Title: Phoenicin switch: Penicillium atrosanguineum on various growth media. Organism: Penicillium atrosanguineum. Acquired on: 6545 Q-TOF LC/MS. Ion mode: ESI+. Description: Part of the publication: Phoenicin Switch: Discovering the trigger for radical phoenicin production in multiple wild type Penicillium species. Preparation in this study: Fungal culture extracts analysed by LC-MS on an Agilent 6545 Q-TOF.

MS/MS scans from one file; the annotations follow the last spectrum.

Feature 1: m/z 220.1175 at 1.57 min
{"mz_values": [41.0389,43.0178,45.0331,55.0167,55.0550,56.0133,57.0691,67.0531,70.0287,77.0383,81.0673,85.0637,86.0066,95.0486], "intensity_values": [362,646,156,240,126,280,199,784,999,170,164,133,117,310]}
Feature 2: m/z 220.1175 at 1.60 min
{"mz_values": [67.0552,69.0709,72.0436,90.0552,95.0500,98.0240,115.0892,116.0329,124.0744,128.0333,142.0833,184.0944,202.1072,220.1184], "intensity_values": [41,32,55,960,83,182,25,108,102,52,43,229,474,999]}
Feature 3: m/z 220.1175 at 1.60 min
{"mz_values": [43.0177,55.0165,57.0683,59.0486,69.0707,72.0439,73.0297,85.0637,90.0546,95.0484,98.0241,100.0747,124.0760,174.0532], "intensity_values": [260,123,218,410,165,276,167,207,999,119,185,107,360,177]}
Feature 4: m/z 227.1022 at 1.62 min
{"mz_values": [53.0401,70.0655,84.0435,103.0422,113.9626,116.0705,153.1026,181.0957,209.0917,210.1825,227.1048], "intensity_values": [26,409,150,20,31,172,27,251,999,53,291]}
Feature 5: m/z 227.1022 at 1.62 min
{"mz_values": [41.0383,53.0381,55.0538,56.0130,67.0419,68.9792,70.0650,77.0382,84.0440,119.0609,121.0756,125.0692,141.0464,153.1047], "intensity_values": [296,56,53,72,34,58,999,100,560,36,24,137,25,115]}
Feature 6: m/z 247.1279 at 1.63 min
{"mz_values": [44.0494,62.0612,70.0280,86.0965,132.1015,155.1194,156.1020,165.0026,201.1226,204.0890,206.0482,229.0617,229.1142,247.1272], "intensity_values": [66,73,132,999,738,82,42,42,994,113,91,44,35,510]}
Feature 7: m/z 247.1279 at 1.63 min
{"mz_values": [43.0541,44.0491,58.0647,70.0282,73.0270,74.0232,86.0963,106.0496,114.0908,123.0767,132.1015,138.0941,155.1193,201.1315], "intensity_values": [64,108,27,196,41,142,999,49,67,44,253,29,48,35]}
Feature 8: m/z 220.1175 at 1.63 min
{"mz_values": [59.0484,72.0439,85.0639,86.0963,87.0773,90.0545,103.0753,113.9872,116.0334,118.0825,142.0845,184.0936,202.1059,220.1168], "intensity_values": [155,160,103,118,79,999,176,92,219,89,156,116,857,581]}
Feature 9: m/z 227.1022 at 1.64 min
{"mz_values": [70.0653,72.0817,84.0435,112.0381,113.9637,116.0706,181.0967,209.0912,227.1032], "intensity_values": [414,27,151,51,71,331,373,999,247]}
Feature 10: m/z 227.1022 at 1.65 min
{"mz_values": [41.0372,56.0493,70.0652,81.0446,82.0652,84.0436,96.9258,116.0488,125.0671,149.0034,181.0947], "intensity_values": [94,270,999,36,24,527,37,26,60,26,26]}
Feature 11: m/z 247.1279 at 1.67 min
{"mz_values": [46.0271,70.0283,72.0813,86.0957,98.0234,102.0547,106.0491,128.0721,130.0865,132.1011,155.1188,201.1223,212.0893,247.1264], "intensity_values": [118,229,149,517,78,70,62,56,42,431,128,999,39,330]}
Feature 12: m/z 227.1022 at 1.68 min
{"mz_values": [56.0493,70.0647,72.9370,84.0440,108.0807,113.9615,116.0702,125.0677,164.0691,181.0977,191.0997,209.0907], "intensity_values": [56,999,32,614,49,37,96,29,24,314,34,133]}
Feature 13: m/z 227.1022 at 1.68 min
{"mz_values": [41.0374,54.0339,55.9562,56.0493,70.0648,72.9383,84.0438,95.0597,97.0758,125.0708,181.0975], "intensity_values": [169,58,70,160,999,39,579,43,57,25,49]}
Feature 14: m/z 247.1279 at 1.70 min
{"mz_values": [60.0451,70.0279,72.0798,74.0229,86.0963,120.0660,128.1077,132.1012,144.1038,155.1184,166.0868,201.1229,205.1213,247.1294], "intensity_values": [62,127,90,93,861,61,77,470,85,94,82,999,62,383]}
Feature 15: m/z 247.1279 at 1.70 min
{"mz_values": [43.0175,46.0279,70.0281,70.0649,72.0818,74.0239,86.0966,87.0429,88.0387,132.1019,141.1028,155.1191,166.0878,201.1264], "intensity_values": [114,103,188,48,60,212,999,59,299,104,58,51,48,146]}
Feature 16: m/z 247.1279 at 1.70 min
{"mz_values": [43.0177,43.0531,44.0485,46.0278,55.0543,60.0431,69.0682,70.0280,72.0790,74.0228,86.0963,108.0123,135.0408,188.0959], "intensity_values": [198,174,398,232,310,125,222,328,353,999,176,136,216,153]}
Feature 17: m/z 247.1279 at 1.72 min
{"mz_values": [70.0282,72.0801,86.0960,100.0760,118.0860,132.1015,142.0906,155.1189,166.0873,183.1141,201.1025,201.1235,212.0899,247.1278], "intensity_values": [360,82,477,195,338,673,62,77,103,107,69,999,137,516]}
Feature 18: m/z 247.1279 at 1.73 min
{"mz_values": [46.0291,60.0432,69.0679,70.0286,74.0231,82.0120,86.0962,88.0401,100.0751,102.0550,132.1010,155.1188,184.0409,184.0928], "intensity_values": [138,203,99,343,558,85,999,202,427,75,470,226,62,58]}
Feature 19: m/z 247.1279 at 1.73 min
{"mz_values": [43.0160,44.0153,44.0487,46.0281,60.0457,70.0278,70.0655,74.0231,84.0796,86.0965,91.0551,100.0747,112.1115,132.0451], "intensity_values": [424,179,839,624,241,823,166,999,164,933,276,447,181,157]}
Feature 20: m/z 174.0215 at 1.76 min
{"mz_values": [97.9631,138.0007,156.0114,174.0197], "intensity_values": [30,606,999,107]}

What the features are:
1 (220.1175): [M+H]+ of C9H17NO5. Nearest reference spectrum pantothenic acid, C(O)(C(=O)NCCC(=O)O)C(C)(C)CO; the fit is partial, so an isomer is as likely.
2 (220.1175): Putatively pantothenic acid (C9H17NO5, [M+H]+): CC(C)(CO)C(O)C(=O)NCCC(=O)O
3 (220.1175): Tentative: pantothenic acid (C9H17NO5, [M+H]+), CC(C)(CO)C(O)C(=O)NCCC(=O)O, or a close isomer.
4 (227.1022): Likely formula C10H14N2O4 ([M+H]+, ion C10H15N2O4+). Class: Carboxylic acids and derivatives.
Ranked candidates for C10H14N2O4 [M+H]+: PyroGlu-Pro, O=C1CCC(C(=O)N2CCCC2C(=O)O)N1: 50%; CC1=NC(C(=O)N2CCCC2C(=O)O)CO1: 5%; Cyclo(Pro-Glu), O=C(O)CCC1NC(=O)C2CCCN2C1=O: 3%; other: 42%
5 (227.1022): Likely formula C10H14N2O4 ([M+H]+, ion C10H15N2O4+). Class: Carboxylic acids and derivatives.
Ranked candidates for C10H14N2O4 [M+H]+: Cyclo(Pro-Glu), O=C(O)CCC1NC(=O)C2CCCN2C1=O: 42%; other: 58%
6 (247.1279): Likely formula C10H18N2O5 ([M+H]+, ion C10H19N2O5+).
Ranked candidates for C10H18N2O5 [M+H]+: beta-Aspartylleucine, CC(C)CC(NC(=O)CC(N)C(=O)O)C(=O)O: 43%; Asp-Ile, CCC(C)C(NC(=O)C(N)CC(=O)O)C(=O)O: 3%; other: 54%
7 (247.1279): Likely formula C10H18N2O5 ([M+H]+, ion C10H19N2O5+).
Ranked candidates for C10H18N2O5 [M+H]+: beta-Aspartylleucine, CC(C)CC(NC(=O)CC(N)C(=O)O)C(=O)O: 50%; other: 50%
8 (220.1175): Formula C9H17NO5, ion [M+H]+. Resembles pantothenic acid (CC(C)(CO)C(O)C(=O)NCCC(=O)O) but not peak for peak; possibly an isomer. (Organic oxygen compounds > Organooxygen compounds)
9 (227.1022): Likely formula C10H14N2O4 ([M+H]+, ion C10H15N2O4+). Class: Carboxylic acids and derivatives.
10 (227.1022): Likely formula C10H14N2O4 ([M+H]+, ion C10H15N2O4+). Class: Carboxylic acids and derivatives.
Ranked candidates for C10H14N2O4 [M+H]+: Cyclo(Pro-Glu), O=C(O)CCC1NC(=O)C2CCCN2C1=O: 42%; other: 58%
11 (247.1279): Likely formula C10H18N2O5 ([M+H]+, ion C10H19N2O5+).
Ranked candidates for C10H18N2O5 [M+H]+: beta-Aspartylleucine, CC(C)CC(NC(=O)CC(N)C(=O)O)C(=O)O: 43%; Asp-Ile, CCC(C)C(NC(=O)C(N)CC(=O)O)C(=O)O: 3%; other: 54%
12 (227.1022): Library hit: PyroGlu-Pro; C10H14N2O4; [M+H]+; O=C1CCC(C(=O)N2CCCC2C(=O)O)N1.
13 (227.1022): Likely formula C10H14N2O4 ([M+H]+, ion C10H15N2O4+). Class: Carboxylic acids and derivatives.
Ranked candidates for C10H14N2O4 [M+H]+: Cyclo(Pro-Glu), O=C(O)CCC1NC(=O)C2CCCN2C1=O: 42%; other: 58%
14 (247.1279): Likely formula C10H18N2O5 ([M+H]+, ion C10H19N2O5+).
Ranked candidates for C10H18N2O5 [M+H]+: beta-Aspartylleucine, CC(C)CC(NC(=O)CC(N)C(=O)O)C(=O)O: 43%; Asp-Ile, CCC(C)C(NC(=O)C(N)CC(=O)O)C(=O)O: 3%; other: 54%
15 (247.1279): Likely formula C10H18N2O5 ([M+H]+, ion C10H19N2O5+).
Ranked candidates for C10H18N2O5 [M+H]+: beta-Aspartylleucine, CC(C)CC(NC(=O)CC(N)C(=O)O)C(=O)O: 43%; Asp-Ile, CCC(C)C(NC(=O)C(N)CC(=O)O)C(=O)O: 3%; other: 54%
16 (247.1279): Likely formula C10H18N2O5 ([M+H]+, ion C10H19N2O5+).
Ranked candidates for C10H18N2O5 [M+H]+: beta-Aspartylleucine, CC(C)CC(NC(=O)CC(N)C(=O)O)C(=O)O: 38%; Leu-Asp, CC(C)CC(N)C(=O)NC(CC(=O)O)C(=O)O: 4%; other: 58%
17 (247.1279): Likely formula C10H18N2O5 ([M+H]+, ion C10H19N2O5+).
Ranked candidates for C10H18N2O5 [M+H]+: beta-Aspartylleucine, CC(C)CC(NC(=O)CC(N)C(=O)O)C(=O)O: 43%; Asp-Ile, CCC(C)C(NC(=O)C(N)CC(=O)O)C(=O)O: 3%; other: 54%
18 (247.1279): Likely formula C10H18N2O5 ([M+H]+, ion C10H19N2O5+).
Ranked candidates for C10H18N2O5 [M+H]+: beta-Aspartylleucine, CC(C)CC(NC(=O)CC(N)C(=O)O)C(=O)O: 50%; other: 50%
19 (247.1279): Likely formula C10H18N2O5 ([M+H]+, ion C10H19N2O5+). Class: Carboxylic acids and derivatives.
Ranked candidates for C10H18N2O5 [M+H]+: beta-Aspartylleucine, CC(C)CC(NC(=O)CC(N)C(=O)O)C(=O)O: 38%; Leu-Asp, CC(C)CC(N)C(=O)NC(CC(=O)O)C(=O)O: 4%; other: 58%
20 (174.0215): Likely formula C6H7NO3S ([M+H]+, ion C6H8NO3S+).
Ranked candidates for C6H7NO3S [M+H]+: O=C(O)c1ncsc1CCO (in silico): 17%; O=C(O)Cc1scnc1CO (in silico): 3%; other: 80%
